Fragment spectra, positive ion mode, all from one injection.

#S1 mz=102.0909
56.049 100 C3H6N+
60.044 56 C2H6NO+
85.028 27
55.054 14 C4H7+
57.033 14 C3H5O+
87.067 13
58.065 12 C3H8N+
102.091 12 precursor
74.059 10 C3H8NO+
72.080 9 C4H10N+
84.044 6
56.964 5
57.069 5 C4H9+
87.993 4
72.044 4
60.080 4
71.951 3
84.080 3
59.073 3
57.057 3
55.934 2
Result: Composition C5H12NO+; not identified further. May be an in-source fragment. RT = 334 s

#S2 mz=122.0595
122.059 100 precursor
94.064 76 C6H8N+
57.934 72
80.049 36 C5H6N+
67.054 33 C5H7+
95.048 28 C6H7O+
105.069 28
79.054 23 C6H7+
53.038 22 C4H5+
65.038 19 C5H5+
56.964 17
107.072 17
66.041 14
93.057 14 C6H7N+•
105.044 10
71.951 10
96.044 10 C5H6NO+
107.971 9
104.049 9 C7H6N+
105.033 8 C7H5O+
68.049 7 C4H6N+
77.038 7 C6H5+
110.059 6
85.962 6
106.064 6
94.028 6 C5H4NO+
112.038 5
55.054 5 C4H7+
103.054 4
55.018 4 C3H3O+
51.023 3 C4H3+
54.989 3
Result: Composition C7H8NO+; not identified further. RT = 334 s

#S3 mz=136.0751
91.053 100 C7H7+
136.075 91 precursor
80.049 47 C5H6N+
84.959 41
85.962 41
56.964 30
119.035 29
108.080 28 C7H10N+
93.057 23
109.010 21
118.064 21 C8H8N+
94.064 19 C6H8N+
71.951 19
108.043 17 C6H6NO+
59.940 13
53.038 12 C4H5+
65.038 12 C5H5+
80.057 11
79.053 11 C6H7+
95.048 10 C6H7O+
81.033 10 C5H5O+
94.072 9
67.054 9 C5H7+
69.033 9 C4H5O+
108.088 9
96.052 8
92.057 7
105.044 7
92.049 7 C6H6N+
102.970 6
108.051 6
121.993 6
94.040 6
96.043 5 C5H6NO+
55.017 5 C3H3O+
90.017 5
Result: Composition C8H10NO+; not identified further. RT = 334 s

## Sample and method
Acquired on: Orbitrap Fusion Lumos
Method: C18 HSS T3, positive mode
Run type: blank
Title: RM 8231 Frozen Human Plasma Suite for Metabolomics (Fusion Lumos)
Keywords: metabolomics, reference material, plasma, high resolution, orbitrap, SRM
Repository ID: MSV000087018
